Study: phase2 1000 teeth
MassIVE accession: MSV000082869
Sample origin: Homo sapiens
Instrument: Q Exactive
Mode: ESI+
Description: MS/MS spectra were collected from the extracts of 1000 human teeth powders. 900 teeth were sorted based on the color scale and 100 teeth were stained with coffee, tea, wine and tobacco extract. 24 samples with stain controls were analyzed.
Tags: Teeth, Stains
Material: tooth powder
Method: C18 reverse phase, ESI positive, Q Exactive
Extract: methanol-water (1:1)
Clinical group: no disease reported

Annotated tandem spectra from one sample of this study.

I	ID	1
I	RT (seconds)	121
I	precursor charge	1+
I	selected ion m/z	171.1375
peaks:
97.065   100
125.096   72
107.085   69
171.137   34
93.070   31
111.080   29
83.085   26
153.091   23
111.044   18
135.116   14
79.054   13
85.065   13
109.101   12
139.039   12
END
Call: Composition C10H19O2+; not identified further.
Peak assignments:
79.054 C6H7+ (loss of C4H12O2)
83.085 C6H11+ (loss of C4H8O2)
85.065 C5H9O+ (loss of C5H10O)
93.070 C7H9+ (loss of C3H10O2)
97.065 C6H9O+ (loss of C4H10O)
107.085 C8H11+ (loss of C2H8O2)
109.101 C8H13+ (loss of C2H6O2)
111.080 C7H11O+ (loss of C3H8O)
125.096 C8H13O+ (loss of C2H6O)
135.116 C10H15+ (loss of 2 H2O)
171.137 C10H19O2+ (precursor)

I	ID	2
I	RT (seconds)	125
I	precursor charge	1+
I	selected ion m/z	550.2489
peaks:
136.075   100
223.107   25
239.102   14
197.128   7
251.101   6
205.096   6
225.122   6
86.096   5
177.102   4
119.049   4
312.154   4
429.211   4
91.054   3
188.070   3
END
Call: Ion C25H36N5O9+, likely [M+H]+ of C25H35N5O9; structure open. Likely class: Polypeptides.
Candidates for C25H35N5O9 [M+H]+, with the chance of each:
CC(C)CC(NC(=O)C1CCC(=O)N1)C(=O)NC(CO)C(=O)NC(Cc1ccc(O)cc1)C(=O)NCC(=O)O (in silico): 0.12
CCC(C)C(NC(=O)C1CCC(=O)N1)C(=O)NC(CO)C(=O)NC(Cc1ccc(O)cc1)C(=O)NCC(=O)O (in silico): 0.04
none of these: 0.84
Peak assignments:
86.096 C5H12N+
136.075 C8H10NO+
197.128 C10H17N2O2+
205.096 C11H13N2O2+
223.107 C11H15N2O3+
225.122 C11H17N2O3+
239.102 C11H15N2O4+
251.101 C12H15N2O4+

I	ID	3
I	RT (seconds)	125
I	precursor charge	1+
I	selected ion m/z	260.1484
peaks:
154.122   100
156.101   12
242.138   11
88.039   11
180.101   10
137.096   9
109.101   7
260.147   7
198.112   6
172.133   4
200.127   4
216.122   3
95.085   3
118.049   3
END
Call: Composition C12H22NO5+; not identified further.
Peak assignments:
88.039 C3H6NO2+
109.101 C8H13+
137.096 C9H13O+
154.122 C9H16NO+
156.101 C8H14NO2+
172.133 C9H18NO2+ (loss of C3H4O3)
180.101 C10H14NO2+ (loss of C2H8O3)
198.112 C10H16NO3+ (loss of C2H6O2)
200.127 C10H18NO3+ (loss of C2H4O2)
242.138 C12H20NO4+ (loss of H2O)
260.147 C12H22NO5+ (precursor)

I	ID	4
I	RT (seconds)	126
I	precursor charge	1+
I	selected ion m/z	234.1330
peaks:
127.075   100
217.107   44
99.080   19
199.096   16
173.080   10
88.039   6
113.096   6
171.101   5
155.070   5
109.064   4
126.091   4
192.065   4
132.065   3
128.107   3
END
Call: Ion C10H20NO5+, likely [M+NH4]+ of C10H16O5; structure open.
Peak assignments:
99.080 C6H11O+
113.096 C7H13O+
127.075 C7H11O2+
155.070 C8H11O3+ (loss of C2H9NO2)
171.101 C9H15O3+ (loss of CH5NO2)
173.080 C8H13O4+ (loss of C2H7NO)
199.096 C10H15O4+ (loss of H2O + NH3)
217.107 C10H17O5+ (loss of NH3)

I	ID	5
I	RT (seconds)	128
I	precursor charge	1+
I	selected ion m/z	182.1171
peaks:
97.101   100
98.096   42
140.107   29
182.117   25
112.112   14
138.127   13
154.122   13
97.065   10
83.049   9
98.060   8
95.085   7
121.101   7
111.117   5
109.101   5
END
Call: Composition C10H16NO2+; not identified further.
Peak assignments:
83.049 C5H7O+ (loss of C5H9NO)
95.085 C7H11+ (loss of C3H5NO2)
97.065 C6H9O+ (loss of C4H7NO)
97.101 C7H13+ (loss of C3H3NO2)
98.060 C5H8NO+ (loss of C5H8O)
98.096 C6H12N+ (loss of C4H4O2)
109.101 C8H13+ (loss of C2H3NO2)
111.117 C8H15+ (loss of C2HNO2)
112.112 C7H14N+ (loss of C3H2O2)
121.101 C9H13+ (loss of CH3NO2)
138.127 C9H16N+ (loss of CO2)
140.107 C8H14NO+ (loss of C2H2O)
154.122 C9H16NO+ (loss of CO)
182.117 C10H16NO2+ (precursor)

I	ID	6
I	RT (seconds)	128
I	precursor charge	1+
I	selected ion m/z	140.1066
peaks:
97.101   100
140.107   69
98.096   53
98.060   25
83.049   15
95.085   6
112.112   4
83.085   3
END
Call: Composition C8H14NO+; not identified further.
Peak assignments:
83.049 C5H7O+ (loss of C3H7N)
95.085 C7H11+ (loss of CH3NO)
97.101 C7H13+ (loss of HNCO)
98.060 C5H8NO+ (loss of C3H6)
98.096 C6H12N+ (loss of C2H2O)
140.107 C8H14NO+ (precursor)

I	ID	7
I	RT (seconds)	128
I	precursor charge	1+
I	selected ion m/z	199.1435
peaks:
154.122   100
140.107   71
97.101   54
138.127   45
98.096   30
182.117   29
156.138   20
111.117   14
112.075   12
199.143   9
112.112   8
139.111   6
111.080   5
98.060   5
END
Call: Composition C10H19N2O2+; not identified further.
Peak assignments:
97.101 C7H13+
98.060 C5H8NO+
98.096 C6H12N+
111.080 C7H11O+ (loss of C3H8N2O)
111.117 C8H15+ (loss of C2H4N2O2)
112.075 C6H10NO+ (loss of C4H9NO)
112.112 C7H14N+ (loss of C3H5NO2)
138.127 C9H16N+ (loss of CH3NO2)
139.111 C9H15O+ (loss of CH4N2O)
140.107 C8H14NO+ (loss of C2H5NO)
154.122 C9H16NO+ (loss of CH3NO)
156.138 C9H18NO+ (loss of HNCO)
182.117 C10H16NO2+ (loss of NH3)
199.143 C10H19N2O2+ (precursor)

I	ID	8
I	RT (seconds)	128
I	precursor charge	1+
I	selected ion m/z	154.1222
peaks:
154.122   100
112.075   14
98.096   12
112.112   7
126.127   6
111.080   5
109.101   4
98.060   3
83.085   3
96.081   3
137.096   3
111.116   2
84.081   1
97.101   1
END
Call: Composition C9H16NO+; not identified further.
Peak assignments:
83.085 C6H11+ (loss of C3H5NO)
84.081 C5H10N+ (loss of C4H6O)
96.081 C6H10N+ (loss of C3H6O)
97.101 C7H13+ (loss of C2H3NO)
98.060 C5H8NO+ (loss of C4H8)
98.096 C6H12N+ (loss of C3H4O)
109.101 C8H13+ (loss of CH3NO)
111.080 C7H11O+ (loss of C2H5N)
111.116 C8H15+ (loss of HNCO)
112.075 C6H10NO+ (loss of C3H6)
112.112 C7H14N+ (loss of C2H2O)
126.127 C8H16N+ (loss of CO)
137.096 C9H13O+ (loss of NH3)
154.122 C9H16NO+ (precursor)
